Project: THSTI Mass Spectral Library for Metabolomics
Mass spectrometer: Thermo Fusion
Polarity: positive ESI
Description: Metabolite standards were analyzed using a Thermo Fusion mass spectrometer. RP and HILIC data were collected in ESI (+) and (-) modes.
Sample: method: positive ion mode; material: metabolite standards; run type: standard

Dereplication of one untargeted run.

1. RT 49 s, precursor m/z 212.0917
150.055(9999) <C8H8NO2+ loss of C2H6O2> | 94.065(2027) <C6H8N+> | 122.060(1238) <C7H8NO+ loss of C3H6O3> | 106.065(763) <C7H8N+> | 168.065(484) <C8H10NO3+ loss of C2H4O> | 142.086(417) <C7H12NO2+ loss of C3H2O2>
ID: The ion is C10H14NO4+. Confidence 1.00.

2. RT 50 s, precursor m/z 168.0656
150.055(9999) <C8H8NO2+ loss of H2O> | 94.065(3188) <C6H8N+ loss of C2H2O3> | 122.060(1880) <C7H8NO+ loss of CH2O2> | 168.065(1734) <precursor> | 106.065(758) <C7H8N+ loss of CH2O3>
ID: The ion is C8H10NO3+. Class: Pyridines and derivatives. Confidence 1.00.

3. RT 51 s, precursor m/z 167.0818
150.055(9999) <C8H8NO2+ loss of NH3> | 122.060(4099) <C7H8NO+ loss of CH3NO> | 94.065(3657) <C6H8N+ loss of C2H3NO2> | 149.071(2312) <C8H9N2O+ loss of H2O> | 167.081(2071) <precursor> | 67.054(682) <C5H7+> | 121.076(625) <C7H9N2+ loss of CH2O2> | 80.049(552) <C5H6N+ loss of C3H5NO2> | 95.049(522) <C6H7O+ loss of C2H4N2O>
ID: Likely formula C8H10N2O2 ([M+H]+, ion C8H11N2O2+). Confidence 0.76.
Structure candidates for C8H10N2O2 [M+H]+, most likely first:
- 5-(hydroxymethyl)-4-methanimidoyl-2-methylpyridin-3-ol, Cc1ncc(CO)c(C=N)c1O: 0.12
- Cc1ncc(CN)c(C=O)c1O (in silico): 0.03
- none of these: 0.85

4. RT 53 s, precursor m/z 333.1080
150.055(9999) <C8H8NO2+> | 297.086(3457) <C16H13N2O4+ loss of 2 H2O> | 123.068(3198) <C7H9NO+•> | 333.103(2961) | 315.097(2585) | 269.091(1863) <C15H13N2O3+ loss of CH2O2 + H2O> | 168.065(1850) <C8H10NO3+> | 120.044(1208) <C7H6NO+> | 166.049(1053) <C8H8NO3+> | 241.097(917) <C14H13N2O2+ loss of C2H4O4> | 167.057(898) | 138.055(704) <C7H8NO2+> | 149.047(687) | 213.102(681) <C13H13N2O+> | 139.063(652) | 94.065(601) <C6H8N+> | 148.039(582) <C8H6NO2+> | 136.940(508) | 287.102(461) <C15H15N2O4+ loss of CH2O2> | 122.060(431) <C7H8NO+> | 114.893(422)
ID: Likely formula C16H16N2O6 ([M+H]+, ion C16H17N2O6+). Class: Pyridines and derivatives. Confidence 0.96.
Structure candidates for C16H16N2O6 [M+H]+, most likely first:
- Cc1ncc(C(O)C(O)c2cnc(C)c(O)c2C=O)c(C=O)c1O: 0.30
- Cc1ncc(COOCc2cnc(C)c(O)c2C=O)c(C=O)c1O (in silico): 0.04
- none of these: 0.66

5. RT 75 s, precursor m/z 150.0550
150.055(9999) <precursor> | 94.065(7997) <C6H8N+ loss of C2O2> | 122.060(3610) <C7H8NO+ loss of CO> | 106.065(2381) <C7H8N+ loss of CO2> | 67.054(1891) <C5H7+ loss of C3HNO2> | 65.039(602) <C5H5+ loss of C3H3NO2> | 93.057(505) | 95.049(477) <C6H7O+ loss of C2HNO> | 79.054(475) <C6H7+ loss of C2HNO2> | 128.990(426) | 53.029(382)
ID: The ion is C8H8NO2+. Class: Pyridines and derivatives. Confidence 1.00.
